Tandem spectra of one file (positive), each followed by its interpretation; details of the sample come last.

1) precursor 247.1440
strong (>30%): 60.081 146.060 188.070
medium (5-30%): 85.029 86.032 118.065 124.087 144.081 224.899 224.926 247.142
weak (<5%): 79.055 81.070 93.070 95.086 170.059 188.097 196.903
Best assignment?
C14H18N2O2, [M+H]+: Hypaphorine or an isomer (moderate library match). C[N+](C)(C)C(Cc1c[nH]c2ccccc12)C(=O)[O-]. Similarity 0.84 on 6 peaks. Retention time: 126 s.
Peaks:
247.142 precursor
188.070 C11H10NO2+ (C3H9N lost)
170.059 C11H8NO+ (C3H11NO lost)
146.060 C9H8NO+
144.081 C10H10N+
118.065 C8H8N+
60.081 C3H10N+

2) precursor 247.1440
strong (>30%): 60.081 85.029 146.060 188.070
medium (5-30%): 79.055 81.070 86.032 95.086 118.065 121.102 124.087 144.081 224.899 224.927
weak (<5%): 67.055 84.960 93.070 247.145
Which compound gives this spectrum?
[M+H]+ of C14H18N2O2. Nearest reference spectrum Hypaphorine, C[N+](C)(C)C(Cc1c[nH]c2ccccc12)C(=O)[O-]; the fit is partial, so an isomer is as likely. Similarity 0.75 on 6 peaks. Retention time: 127 s.
Peaks:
247.145 precursor
188.070 C11H10NO2+ (C3H9N lost)
146.060 C9H8NO+
144.081 C10H10N+
118.065 C8H8N+
60.081 C3H10N+

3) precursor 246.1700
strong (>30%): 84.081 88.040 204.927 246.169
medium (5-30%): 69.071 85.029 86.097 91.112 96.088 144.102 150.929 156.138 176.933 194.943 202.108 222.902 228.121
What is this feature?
The ion is C12H24NO4+. Retention time: 154 s.
Peaks:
246.169 precursor
202.108 C9H16NO4+ (C3H8 lost)
156.138 C9H18NO+ (C3H6O3 lost)
144.102 C7H14NO2+
88.040 C3H6NO2+
86.097 C5H12N+
85.029 C4H5O2+
84.081 C5H10N+
69.071 C5H9+

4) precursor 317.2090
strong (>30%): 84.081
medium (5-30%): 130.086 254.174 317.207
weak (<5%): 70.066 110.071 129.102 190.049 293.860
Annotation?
Ion C15H29N2O5+, likely [M+H]+ of C15H28N2O5; structure open. Likely class: Carboxylic acids and derivatives. Retention time: 172 s.
Peaks:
317.207 precursor
254.174 C14H24NO3+ (CH5NO2 lost)
130.086 C6H12NO2+
84.081 C5H10N+
Chance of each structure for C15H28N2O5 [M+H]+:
9-[[(5S)-5-amino-5-carboxypentyl]amino]-9-oxononanoic acid, NC(CCCCNC(=O)CCCCCCCC(=O)O)C(=O)O 0.34
9-[[(1S)-5-amino-1-carboxypentyl]amino]-9-oxononanoic acid, NCCCCC(NC(=O)CCCCCCCC(=O)O)C(=O)O (in silico) 0.13
something else 0.53

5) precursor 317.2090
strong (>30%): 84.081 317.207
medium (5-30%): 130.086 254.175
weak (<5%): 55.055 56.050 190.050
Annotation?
Ion C15H29N2O5+, likely [M+H]+ of C15H28N2O5; structure open. Retention time: 173 s.
Peaks:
317.207 precursor
254.175 C14H24NO3+ (CH5NO2 lost)
130.086 C6H12NO2+
84.081 C5H10N+
Chance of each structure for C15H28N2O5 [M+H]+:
9-[[(5S)-5-amino-5-carboxypentyl]amino]-9-oxononanoic acid, NC(CCCCNC(=O)CCCCCCCC(=O)O)C(=O)O 0.34
9-[[(1S)-5-amino-1-carboxypentyl]amino]-9-oxononanoic acid, NCCCCC(NC(=O)CCCCCCCC(=O)O)C(=O)O (in silico) 0.13
something else 0.53

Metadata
Sample origin: Papio
Mass spectrometer: Q Exactive
Preparation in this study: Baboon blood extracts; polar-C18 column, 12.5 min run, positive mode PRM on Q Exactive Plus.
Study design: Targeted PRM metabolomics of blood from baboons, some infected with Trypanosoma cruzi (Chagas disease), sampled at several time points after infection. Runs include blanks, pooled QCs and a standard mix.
Material: blood
Method: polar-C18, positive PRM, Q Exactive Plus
Dataset: Massive UTEP BB Pos PRM 04192019
